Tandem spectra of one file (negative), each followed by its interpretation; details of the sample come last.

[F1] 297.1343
57.0345 (4, C3H5O-), 59.0138 (5, C2H3O2-), 71.0502 (20, C4H7O-), 73.0294 (10, C3H5O2-), 83.0503 (5, C5H7O-), 95.0503 (20, C6H7O-), 97.0660 (4, C6H9O-), 111.0451 (5, C6H7O2-), 113.0609 (72, C6H9O2-), 121.0658 (7, C8H9O-), 123.0816 (9, C8H11O-), 139.0765 (12, C8H11O2-), 169.1021 (5, C13H13-), 187.1129 (5, C13H15O-), 199.1129 (4, C14H15O- (CH6O5 lost)), 217.1232 (14, C14H17O2- (CH4O4 lost)), 253.1444 (4, C14H21O4- (CO2 lost)), 297.1342 (100, C15H21O6- precursor)
ID: C15H21O6-; most likely C15H22O6 as [M-H]-. No structure assigned. CE 27.5.

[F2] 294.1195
57.0344 (5, C3H5O-), 59.0138 (47, C2H3O2-), 71.0138 (28, C3H3O2-), 85.0294 (21, C4H5O2-), 89.0244 (31, C3H5O3-), 101.0244 (18, C4H5O3-), 103.0401 (9, C4H7O3-), 113.0245 (7, C5H5O3-), 114.0560 (25, C5H8NO2-), 115.0038 (10, C4H3O4-), 116.0717 (13, C5H10NO2-), 119.0351 (10, C4H7O4-), 129.0194 (8, C5H5O4-), 147.0301 (8, C5H7O5-), 147.0663 (100, C6H11O4-), 177.0406 (6, C6H9O6-), 179.0560 (4, C6H11O6-), 191.0552 (4)
ID: Composition C11H20NO8-; not identified further. CE 27.5.

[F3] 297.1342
57.0344 (6, C3H5O-), 59.0137 (5, C2H3O2-), 71.0502 (22, C4H7O-), 73.0294 (10, C3H5O2-), 81.0346 (4, C5H5O-), 83.0500 (5, C5H7O-), 95.0502 (21, C6H7O-), 111.0454 (6, C6H7O2-), 113.0608 (76, C6H9O2-), 121.0660 (8, C8H9O-), 123.0816 (11, C8H11O-), 139.0765 (14, C8H11O2-), 169.1022 (7, C13H13-), 187.1134 (6, C13H15O-), 199.1129 (4, C14H15O- (CH6O5 lost)), 217.1232 (14, C14H17O2- (CH4O4 lost)), 253.1441 (4, C14H21O4- (CO2 lost)), 297.1342 (100, C15H21O6- precursor)
ID: C15H21O6-; most likely C15H22O6 as [M-H]-. No structure assigned. CE 27.5.

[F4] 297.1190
59.0138 (100, C2H3O2-), 71.0138 (23, C3H3O2-), 73.0295 (5, C3H5O2-), 85.0295 (8, C4H5O2-), 89.0244 (24, C3H5O3-), 101.0245 (18, C4H5O3-), 113.0245 (10, C5H5O3-), 119.0351 (9, C4H7O4-), 135.0664 (8, C5H11O4-), 143.0354 (2), 161.0457 (11, C6H9O5-), 179.0563 (7, C6H11O6-), 237.0978 (16, C9H17O7- (C2H4O2 lost)), 297.1189 (17, C11H21O9- precursor)
ID: Composition C11H21O9-; not identified further. CE 27.5.

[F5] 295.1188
57.0345 (9, C3H5O-), 59.0138 (7, C2H3O2-), 83.0503 (9, C5H7O-), 85.0295 (9, C4H5O2-), 95.0502 (28, C6H7O-), 96.9601 (7), 111.0088 (11, C5H3O3-), 111.0452 (17, C6H7O2-), 113.0608 (32, C6H9O2-), 121.0659 (10, C8H9O-), 139.0765 (7, C8H11O2-), 149.0970 (11, C10H13O-), 165.0917 (9, C10H13O2-), 171.1178 (8, C13H15-), 189.1284 (98, C13H17O-), 207.1390 (9, C13H19O2- (C2O4 lost)), 251.1287 (100, C14H19O4- (CO2 lost)), 295.1180 (83, C15H19O6- precursor)
ID: C15H19O6-; most likely C15H20O6 as [M-H]-. No structure assigned. Class: Prenol lipids. CE 27.5.
Structure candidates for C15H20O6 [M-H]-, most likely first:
  CC(C=CC1(O)C2(C)CC(O)CC1(C)C(=O)O2)=CC(=O)O: 10%
  other: 90%

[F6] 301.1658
59.0138 (100, C2H3O2-), 71.0137 (9, C3H3O2-), 73.0295 (14, C3H5O2-), 85.0661 (4), 96.9603 (4), 108.0457 (4), 115.0765 (11, C6H11O2-), 136.0768 (11), 139.1127 (4), 207.1387 (8, C13H19O2- (C2H6O4 lost)), 211.1341 (42, C12H19O3- (C3H6O3 lost)), 225.1500 (8, C13H21O3- (C2H4O3 lost)), 227.1290 (22, C12H19O4- (C3H6O2 lost)), 241.1450 (8, C13H21O4- (C2H4O2 lost)), 257.1299 (22), 269.1396 (3), 283.1554 (21, C15H23O5- (H2O lost)), 301.1658 (31, C15H25O6- precursor)
ID: Composition C15H25O6-; not identified further. CE 27.5.

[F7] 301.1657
59.0146 (6, C2H3O2-), 71.0147 (18, C3H3O2-), 165.1283 (4), 183.1389 (6, C11H19O2-), 211.1339 (100, C12H19O3- (C3H6O3 lost)), 212.1376 (6), 213.1493 (2), 241.1447 (9, C13H21O4- (C2H4O2 lost)), 243.0299 (2), 255.1604 (3), 257.0463 (3), 265.1440 (5, C15H21O4- (2 H2O lost)), 269.0449 (4), 285.0406 (6), 286.0479 (9), 301.1639 (3, C15H25O6- precursor)
ID: C15H25O6-; most likely C15H26O6 as [M-H]-. No structure assigned. CE 27.5.

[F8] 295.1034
55.0188 (2), 57.0344 (4), 59.0138 (21, C2H3O2-), 71.0138 (12, C3H3O2-), 85.0295 (20, C4H5O2-), 87.0088 (7, C3H3O3-), 89.0244 (13, C3H5O3-), 101.0245 (13, C4H5O3-), 101.0610 (3), 103.0402 (9, C4H7O3-), 113.0244 (3), 115.0037 (5, C4H3O4-), 116.0718 (5), 119.0350 (4), 147.0303 (4, C5H7O5-), 147.0663 (100, C6H11O4-), 148.0699 (3), 295.1035 (24, C11H19O9- precursor)
ID: Best ion formula, uncertain: C11H19O9-. CE 27.5.

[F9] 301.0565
59.0137 (3), 97.0296 (3, C5H5O2-), 107.0138 (2), 108.0216 (6), 109.0295 (5, C6H5O2-), 123.0088 (4), 124.0167 (16, C6H4O3-•), 125.0245 (52, C6H5O3-), 130.0664 (5), 149.9958 (25), 151.0040 (3), 152.0116 (3), 153.0192 (8, C7H5O4-), 168.0064 (74, C7H4O5-•), 169.0141 (9, C7H5O5-), 203.0831 (3), 283.0459 (14, C12H11O8- (H2O lost)), 301.0561 (100, C12H13O9- precursor)
ID: C12H13O9-; most likely C12H14O9 as [M-H]-. No structure assigned. CE 27.5.

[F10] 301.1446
172.0531 (31, C11H8O2-•), 204.0428 (2), 257.1541 (4), 283.1339 (100, C18H19O3- (H2O lost)), 284.1371 (8), 301.1444 (96, C18H21O4- precursor)
ID: C18H21O4-; most likely C18H22O4 as [M-H]-. No structure assigned. CE 27.5.

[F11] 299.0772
59.0138 (8, C2H3O2-), 71.0138 (4, C3H3O2-), 89.0245 (3), 93.0346 (60, C6H5O-), 101.0244 (2), 108.0217 (12, C6H4O2-•), 109.0298 (2), 137.0244 (100, C7H5O3-), 138.0279 (3), 138.0560 (4), 152.0115 (8), 153.0196 (2), 217.0025 (2), 299.0770 (11, C13H15O8- precursor)
ID: C13H15O8-; most likely C13H16O8 as [M-H]-. No structure assigned. Class: Organooxygen compounds. CE 27.5.
Structure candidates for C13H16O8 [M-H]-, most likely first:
  Benzoic acid + 1O, O-Hex, O=C(O)c1ccc(OC2OC(CO)C(O)C(O)C2O)cc1: 15%
  other: 85%

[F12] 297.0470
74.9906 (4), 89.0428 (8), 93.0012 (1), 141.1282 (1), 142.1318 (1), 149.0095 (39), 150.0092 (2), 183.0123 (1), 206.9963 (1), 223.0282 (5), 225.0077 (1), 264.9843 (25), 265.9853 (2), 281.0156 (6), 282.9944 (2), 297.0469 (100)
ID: Unknown. CE 27.5.

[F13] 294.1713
59.0136 (1), 83.0505 (1), 85.0659 (2, C5H9O-), 134.0978 (2), 146.0979 (2), 162.1290 (7, C11H16N-), 164.1445 (17, C11H18N-), 190.1239 (30, C12H16NO-), 191.1271 (1), 206.1552 (3, C13H20NO- (C3H4O3 lost)), 208.1343 (30, C12H18NO2- (C4H6O2 lost)), 209.1370 (2), 232.1707 (41, C15H22NO- (CH2O3 lost)), 233.1733 (2), 236.7725 (1), 250.1810 (3, C15H24NO2- (CO2 lost)), 276.1601 (22, C16H22NO3- (H2O lost)), 294.1711 (100, C16H24NO4- precursor)
ID: C16H24NO4-; most likely C16H25NO4 as [M-H]-. No structure assigned. CE 27.5.

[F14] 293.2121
59.0135 (3, C2H3O2-), 69.0871 (9), 69.0911 (4), 74.9646 (2), 75.0343 (2), 121.1024 (43, C9H13-), 171.1027 (61, C9H15O3-), 172.1066 (3), 185.1186 (3, C10H17O3-), 191.1061 (2), 203.2224 (2), 231.2109 (5), 275.1715 (5), 275.2016 (100, C18H27O2- (H2O lost)), 276.2049 (7), 293.2121 (70, C18H29O3- precursor)
ID: [M-H]- of FA 18:3;O, C18H30O3; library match, given at the level the spectrum supports. The places of the oxygens and of any double bond are not determined. Class: fatty acid. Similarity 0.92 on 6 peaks. CE 27.5.

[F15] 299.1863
59.0138 (100, C2H3O2-), 87.0452 (6, C4H7O2-), 167.1442 (55, C11H19O-), 174.9926 (12), 211.1340 (88, C12H19O3- (C4H8O2 lost)), 213.1501 (8, C12H21O3- (C4H6O2 lost)), 217.0028 (35), 227.1652 (10, C13H23O3- (C3H4O2 lost)), 229.1443 (90, C12H21O4- (C4H6O lost)), 230.1479 (7), 237.1864 (10, C15H25O2- (CH2O3 lost)), 239.1653 (29, C14H23O3- (C2H4O2 lost)), 240.1695 (3), 257.1758 (93, C14H25O4- (C2H2O lost)), 258.1807 (6), 263.1656 (5, C16H23O3- (2 H2O lost)), 281.1755 (33, C16H25O4- (H2O lost)), 299.1866 (39, C16H27O5- precursor)
ID: Composition C16H27O5-; not identified further. CE 27.5.

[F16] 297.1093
72.0090 (6, C2H2NO2-), 99.0088 (10, C4H3O3-), 100.0405 (8, C4H6NO2-), 107.0377 (2), 116.0355 (5, C4H6NO3-), 122.0612 (3), 144.0303 (100, C5H6NO4-), 145.0338 (3), 150.0561 (6, C8H8NO2-), 162.0410 (4), 279.0986 (32, C13H15N2O5- (H2O lost)), 297.1091 (15, C13H17N2O6- precursor)
ID: C13H17N2O6-; most likely C13H18N2O6 as [M-H]-. No structure assigned. CE 27.5.

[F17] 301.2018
57.0344 (2, C3H5O-), 97.0658 (1), 99.0816 (1), 113.0973 (1), 125.0971 (3, C8H13O-), 139.1127 (1), 187.0973 (2, C9H15O4-), 221.1909 (33, C15H25O- (CH4O4 lost)), 222.1938 (2), 239.2020 (3, C15H27O2- (CH2O3 lost)), 257.2116 (2, C15H29O3- (CO2 lost)), 265.1809 (18, C16H25O3- (2 H2O lost)), 266.1845 (1), 283.1915 (17, C16H27O4- (H2O lost)), 284.1940 (1), 301.2018 (100, C16H29O5- precursor)
ID: Composition C16H29O5-; not identified further. Class: Fatty Acyls. CE 27.5.

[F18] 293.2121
57.0345 (8, C3H5O-), 59.0139 (3, C2H3O2-), 97.0658 (1), 109.0658 (1, C7H9O-), 113.0972 (26, C7H13O-), 114.1007 (1), 121.1021 (1), 135.1180 (1, C10H15-), 139.1129 (3, C9H15O-), 149.0979 (1), 167.1079 (2, C10H15O2-), 171.1027 (2), 177.1284 (1, C12H17O-), 179.1081 (2, C11H15O2-), 195.1391 (4, C12H19O2- (C6H10O lost)), 249.2216 (2), 275.2010 (3), 293.2122 (100, C18H29O3- precursor)
ID: Tentative: FA 18:3;O (C18H30O3, [M-H]-). (fatty acid). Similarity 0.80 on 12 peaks. CE 27.5.

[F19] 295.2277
69.0347 (1), 72.9928 (1), 83.0503 (1), 95.0502 (1), 97.0658 (1), 109.0654 (1), 127.1128 (1, C8H15O-), 141.1286 (9, C9H17O-), 142.1321 (1), 155.1443 (4, C10H19O-), 231.2127 (1), 249.2223 (9, C17H29O- (CH2O2 lost)), 250.2256 (1), 277.2179 (1, C18H29O2- (H2O lost)), 293.2106 (1), 295.2277 (100, C18H31O3- precursor)
ID: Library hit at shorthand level: FA 18:2;O | C18H32O3 | [M-H]-. (fatty acid). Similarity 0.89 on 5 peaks. CE 27.5.

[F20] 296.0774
59.0137 (2), 72.9930 (13, C2HO3-), 87.0087 (100, C3H3O3-), 99.0090 (3), 147.0663 (5), 148.0697 (4), 164.0580 (2), 173.9625 (2), 185.9628 (2), 190.0873 (3), 208.0614 (9, C10H10NO4- (C3H4O3 lost)), 234.0769 (2), 278.0250 (7), 296.0754 (5, C13H14NO7- precursor)
ID: C13H14NO7-; most likely C13H15NO7 as [M-H]-. No structure assigned. CE 27.5.
Structure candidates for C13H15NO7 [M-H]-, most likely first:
  NC(Cc1ccccc1)C(=O)OC(=O)C(O)C(O)C(=O)O: 13%
  NC(Cc1ccccc1)C(=O)OC(C(=O)O)C(O)C(=O)O: 4%
  CC(NC(=O)C(O)C(O)C(=O)O)C(=O)c1cccc(O)c1: 4%
  other: 79%

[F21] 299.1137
59.0138 (100, C2H3O2-), 71.0138 (47, C3H3O2-), 72.9932 (2, C2HO3-), 83.0141 (2, C4H3O2-), 85.0296 (8, C4H5O2-), 89.0244 (65, C3H5O3-), 95.0140 (3, C5H3O2-), 101.0245 (29, C4H5O3-), 113.0246 (20, C5H5O3-), 119.0351 (28, C4H7O4-), 119.0500 (12, C8H7O-), 137.0605 (4, C8H9O2-), 138.0559 (5), 143.0353 (3), 174.9930 (2), 179.0562 (4), 217.0031 (9), 299.1146 (15, C14H19O7- precursor)
ID: Level 2: Salidroside | C14H20O7 | [M-H]- | OCC1OC(OCCc2ccc(O)cc2)C(O)C(O)C1O No standard was run, so an isomer is possible. Compound class: Organic oxygen compounds > Organooxygen compounds. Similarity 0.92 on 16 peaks. CE 27.5.

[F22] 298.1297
59.0138 (2), 71.0138 (20, C3H3O2-), 88.0404 (56, C3H6NO2-), 96.9930 (2), 112.0771 (7, C6H10NO-), 114.0196 (2, C4H4NO3-), 115.0038 (27, C4H3O4-), 132.0304 (2, C4H6NO4-), 139.1129 (3, C9H15O-), 164.1082 (1), 182.1189 (2), 183.1029 (18, C10H15O3-), 184.0980 (3, C9H14NO3-), 236.1292 (8, C13H18NO3- (CH2O3 lost)), 237.1322 (1), 254.1396 (18, C13H20NO4- (CO2 lost)), 280.1188 (4, C14H18NO5- (H2O lost)), 298.1295 (100, C14H20NO6- precursor)
ID: C14H20NO6-; most likely C14H21NO6 as [M-H]-. No structure assigned. Class: Carboxylic acids and derivatives. CE 27.5.

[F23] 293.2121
57.0344 (1), 97.0660 (1), 123.0818 (1), 125.0972 (5, C8H13O-), 141.1289 (1, C9H17O-), 147.1244 (1), 149.0974 (2, C10H13O-), 177.9347 (1), 185.1184 (11, C10H17O3-), 197.1182 (3, C11H17O3- (C7H12 lost)), 210.1392 (1), 249.2216 (1), 275.2007 (1), 293.2122 (100, C18H29O3- precursor)
ID: [M-H]- of FA 18:3;O, C18H30O3; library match, given at the level the spectrum supports. Only the carbons, unsaturation and extra oxygens of the chain are known. Belongs to fatty acid. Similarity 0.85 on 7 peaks. CE 27.5.

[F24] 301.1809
56.9464 (1), 61.9475 (1), 89.9979 (1), 173.0968 (1, C12H13O-), 175.1133 (1, C12H15O-), 257.1916 (2, C18H25O- (CO2 lost)), 301.1808 (100, C19H25O3- precursor)
ID: C19H25O3-; most likely C19H26O3 as [M-H]-. No structure assigned. CE 27.5.
Structure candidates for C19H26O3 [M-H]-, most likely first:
  CCCCC=CC=C1C(=O)C=CC1CC=CCCCC(=O)O: 34%
  5-cyclohexyl-2-cyclohexyloxybenzoic acid, O=C(O)c1cc(C2CCCCC2)ccc1OC1CCCCC1: 18%
  other: 48%

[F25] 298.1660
59.0138 (5, C2H3O2-), 86.0249 (4, C3H4NO2-), 100.0403 (2, C4H6NO2-), 102.0558 (2, C4H8NO2-), 110.0247 (4, C5H4NO2-), 124.0406 (2, C6H6NO2-), 126.0561 (2, C6H8NO2-), 135.1182 (2, C10H15-), 141.0431 (2), 161.0975 (5, C11H13O-), 162.1285 (2, C11H16N-), 178.1237 (4, C11H16NO-), 222.1491 (2), 266.1396 (28, C14H20NO4- (CH4O lost)), 267.1434 (2), 268.1557 (10, C14H22NO4- (CH2O lost)), 280.1548 (2, C15H22NO4- (H2O lost)), 298.1658 (100, C15H24NO5- precursor)
ID: C15H24NO5-; most likely C15H25NO5 as [M-H]-. No structure assigned. CE 27.5.

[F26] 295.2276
57.0344 (1), 59.0137 (1, C2H3O2-), 125.0967 (1, C8H13O-), 171.1026 (40, C9H15O3-), 183.1025 (3), 201.9455 (1), 221.0533 (1), 251.2377 (1, C17H31O- (CO2 lost)), 277.2171 (47, C18H29O2- (H2O lost)), 278.2205 (4), 292.2279 (1), 295.2276 (100, C18H31O3- precursor)
ID: FA 18:2;O, C18H32O3, [M-H]- (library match). Class: fatty acid. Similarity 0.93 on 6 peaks. CE 27.5.

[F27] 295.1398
59.0138 (100, C2H3O2-), 235.1183 (4, C10H19O6- (C2H4O2 lost))
ID: Composition C12H23O8-; not identified further. CE 27.5.

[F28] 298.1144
59.0138 (19, C2H3O2-), 71.0137 (11, C3H3O2-), 72.0091 (17, C2H2NO2-), 73.0294 (4, C3H5O2-), 74.0247 (23, C2H4NO2-), 89.0244 (14, C3H5O3-), 93.0344 (7, C6H5O-), 101.0243 (6, C4H5O3-), 108.0217 (2), 113.0245 (3), 116.0717 (19, C5H10NO2-), 118.0511 (100, C4H8NO3-), 119.0348 (4, C4H7O4-), 137.0245 (11, C7H5O3-), 137.0609 (2), 181.0717 (21, C6H13O6-), 201.0254 (5, C4H9O9- (C6H11N lost)), 253.0925 (4)
ID: Precursor ion composition C10H20NO9-; no structure assigned. CE 27.5.

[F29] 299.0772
59.0138 (12, C2H3O2-), 71.0138 (6, C3H3O2-), 89.0244 (6, C3H5O3-), 93.0346 (61, C6H5O-), 101.0243 (4), 108.0218 (6), 113.0245 (2), 119.0351 (2), 119.0501 (3), 137.0244 (100, C7H5O3-), 138.0278 (3), 138.0559 (3), 152.0114 (4), 217.0030 (3), 299.0774 (6, C13H15O8- precursor)
ID: C13H15O8-; most likely C13H16O8 as [M-H]-. No structure assigned. Class: Organooxygen compounds. CE 27.5.
Structure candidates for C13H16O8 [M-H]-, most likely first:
  Benzoic acid + 1O, O-Hex, O=C(O)c1ccc(OC2OC(CO)C(O)C(O)C2O)cc1: 15%
  other: 85%

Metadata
Study organism: Rostellularia procumbens
Mass spectrometer: Q Exactive
Project: Reference metabolome of Rostellularia procumbens, several tissues, redundant spectra removed
